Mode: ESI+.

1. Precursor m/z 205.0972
91.0547 <67> = C7H7+
115.0547 <180> = C9H7+
117.0587 <132> = C8H7N+•
118.0658 <999> = C8H8N+ from *c1c[nH]c2ccccc12
119.0691 <94>
130.0657 <139> = C9H8N+ indolylmethyl (quinolinium)
132.0814 <248> = C9H10N+ from *Cc1c[nH]c2ccccc12
142.0652 <232> = C10H8N+
143.0726 <432> = C10H9N+•
144.0804 <374> = C10H10N+
146.0602 <940> = C9H8NO+
159.0915 <145> = C10H11N2+ tryptophan immonium
170.0600 <207> = C11H8NO+
188.0711 <127> = C11H10NO2+
Annotation: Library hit: Tryptophan; C11H12N2O2; [M+H]+; NC(Cc1c[nH]c2ccccc12)C(=O)O. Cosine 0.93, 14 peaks. Eluted at 81 s.

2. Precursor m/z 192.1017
106.0656 <61> = C7H8N+
107.0495 <69> = C7H7O+
107.0709 <77>
108.0806 <101> = C7H10N+
122.0594 <52>
130.0629 <22>
134.0596 <255> = C8H8NO+
135.0447 <93> = C8H7O2+
149.0834 <116> = C9H11NO+•
150.0914 <469> = C9H12NO+
151.0945 <82>
174.0902 <40>
181.0731 <99>
192.1021 <999> = C11H14NO2+ (precursor)
Annotation: Ion formula C11H14NO2+; adduct and structure open. Eluted at 201 s.

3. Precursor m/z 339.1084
114.0903 <35>
117.0344 <245> = C8H5O+
144.0812 <28>
145.0287 <512> = C9H5O2+
146.0308 <35>
149.0578 <93>
177.0545 <999> = C10H9O3+
178.0558 <45>
Annotation: Ion formula C16H19O8+; adduct and structure open. Eluted at 212 s.

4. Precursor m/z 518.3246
86.0975 <51> = C5H12N+
104.1076 <231> = C5H14NO+
105.1112 <12>
125.0002 <71> = C2H6O4P+
166.0628 <20>
184.0735 <999> = C5H15NO4P+
185.0764 <63>
186.0783 <11>
258.1102 <22>
335.2585 <23>
500.3135 <42> = C26H47NO6P+
501.3163 <11>
518.3236 <137> = C26H49NO7P+ (precursor)
Annotation: LPC 18:3, C26H48NO7P, [M+H]+; lysophosphatidylcholine by its class-specific fragments. Eluted at 395 s.

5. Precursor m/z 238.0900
105.0341 <28>
149.0294 <15>
158.0596 <19>
176.0151 <24>
177.0251 <152> = C9H7NOS+•
190.0333 <68> = C10H8NOS+
204.0482 <266> = C11H10NOS+
205.0561 <513> = C11H11NOS+•
206.0570 <66>
207.0588 <24>
220.0793 <999> = C12H14NOS+
221.0828 <123>
222.0731 <19>
238.0897 <50> = C12H16NO2S+ (precursor)
Annotation: Best ion formula, uncertain: C12H16NO2S+. Eluted at 314 s.

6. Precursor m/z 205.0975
91.0550 <74> = C7H7+
115.0549 <178> = C9H7+
117.0591 <125>
118.0654 <999> = C8H8N+ from *c1c[nH]c2ccccc12
130.0656 <147> = C9H8N+ indolylmethyl (quinolinium)
132.0810 <248> = C9H10N+ from *Cc1c[nH]c2ccccc12
142.0650 <214> = C10H8N+
143.0729 <376> = C10H9N+•
144.0803 <335>
146.0599 <840> = C9H8NO+
147.0638 <70>
159.0921 <106> = C10H11N2+ tryptophan immonium
170.0602 <155> = C11H8NO+
188.0707 <107> = C11H10NO2+
Annotation: [M+H]+, C11H12N2O2, NC(Cc1c[nH]c2ccccc12)C(=O)O, Tryptophan [level 2]. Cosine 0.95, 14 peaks. Eluted at 83 s.

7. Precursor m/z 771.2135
147.0446 <68> = C9H7O2+
175.0402 <193> = C10H7O3+
207.0653 <999> = C11H11O4+
208.0679 <159>
283.0616 <78> = C16H11O5+
337.0725 <65> = C19H13O6+
361.0733 <52> = C21H13O6+
369.1206 <71> = C17H21O9+
379.0796 <50>
391.0866 <51>
622.0397 <49>
651.1684 <68>
735.1971 <66> = C37H35O16+
753.2138 <47>
Annotation: Ion formula C37H39O18+; adduct and structure open. Eluted at 244 s.

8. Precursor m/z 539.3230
112.1120 <108> = C7H14N+
129.1377 <307>
147.0451 <338> = C9H7O2+
191.0723 <299>
204.1029 <102> = C12H14NO2+
214.1900 <78>
229.2025 <71> = C11H25N4O+
248.1304 <181>
275.1750 <86>
319.1994 <351> = C13H27N4O5+
320.2044 <93>
375.2403 <209> = C20H31N4O3+
393.2891 <266>
539.3218 <999> = C30H43N4O5+ (precursor)
Annotation: C30H43N4O5+; most likely C30H42N4O5 as [M+H]+. No structure assigned. Eluted at 217 s.
Ranked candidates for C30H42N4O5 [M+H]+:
- COc1ccc(C=CC(=O)N2CCCCNCCCNC(c3ccc(O)cc3)CC(=O)NCCC2)cc1OC (in silico): 0.13
- none of these: 0.87

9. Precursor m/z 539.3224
112.1123 <124> = C7H14N+
129.1389 <240> = C7H17N2+
147.0447 <294> = C9H7O2+
151.0756 <71> = C9H11O2+
155.1168 <79>
191.0712 <370> = C11H11O3+
204.1037 <99>
247.1442 <164> = C14H19N2O2+
248.1288 <167> = C14H18NO3+
275.1741 <90>
319.2003 <248>
375.2388 <218>
393.2851 <209>
539.3231 <999> = C30H43N4O5+ (precursor)
Annotation: C30H43N4O5+; most likely C30H42N4O5 as [M+H]+. No structure assigned. Eluted at 225 s.
Ranked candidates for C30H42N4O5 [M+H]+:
- COc1ccc(C=CC(=O)N2CCCCNCCCNC(c3ccc(O)cc3)CC(=O)NCCC2)cc1OC (in silico): 0.13
- none of these: 0.87

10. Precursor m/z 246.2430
70.0663 <57>
71.0858 <5>
85.1027 <7>
88.0766 <140>
102.0926 <40>
106.0862 <97>
184.2080 <22>
202.2167 <43> = C12H28NO+
203.2195 <7>
228.2321 <231> = C14H30NO+
229.2337 <34>
246.2429 <999> = C14H32NO2+ (precursor)
Annotation: Ion formula C14H32NO2+; adduct and structure open. Class: Fatty Acyls. Eluted at 312 s.

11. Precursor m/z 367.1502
118.0652 <115> = C8H8N+
130.0654 <294> = C9H8N+
132.0803 <158>
144.0808 <272> = C10H10N+
146.0604 <707> = C9H8NO+
156.0813 <339> = C11H10N+
168.0810 <188> = C12H10N+
170.0607 <162> = C11H8NO+
183.0910 <119>
188.0706 <999> = C11H10NO2+
218.0667 <147> = C8H12NO6+
229.0972 <351> = C13H13N2O2+
258.1137 <154> = C15H16NO3+
332.1141 <170> = C17H18NO6+
Annotation: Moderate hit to 1-beta-D-Glucopyranosyl-L-tryptophan, NC(Cc1cn(C2OC(CO)C(O)C(O)C2O)c2ccccc12)C(=O)O; C17H22N2O7 as [M+H]+. The formula is firmer than the structure. Eluted at 81 s.

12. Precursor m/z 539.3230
112.1120 <135> = C7H14N+
129.1387 <368> = C7H17N2+
147.0439 <407> = C9H7O2+
155.1183 <134> = C8H15N2O+
191.0708 <491> = C11H11O3+
229.2036 <85> = C11H25N4O+
247.1468 <85>
248.1277 <364> = C12H16N4O2+•
275.1787 <118>
319.2013 <297>
375.2405 <188> = C20H31N4O3+
376.2480 <91> = C20H32N4O3+•
393.2855 <265>
539.3218 <999> = C30H43N4O5+ (precursor)
Annotation: C30H43N4O5+; most likely C30H42N4O5 as [M+H]+. No structure assigned. Eluted at 218 s.
Ranked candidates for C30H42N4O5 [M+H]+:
- COc1ccc(C=CC(=O)N2CCCCNCCCNC(c3ccc(O)cc3)CC(=O)NCCC2)cc1OC (in silico): 0.13
- none of these: 0.87

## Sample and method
Source given for the study: food metagenome
MS platform: maXis
Extract: ethanol
Material: food and beverage
Method: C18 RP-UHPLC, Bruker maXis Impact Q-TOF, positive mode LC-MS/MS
Data set: Global Foodomics dataset 3500
Keywords: food
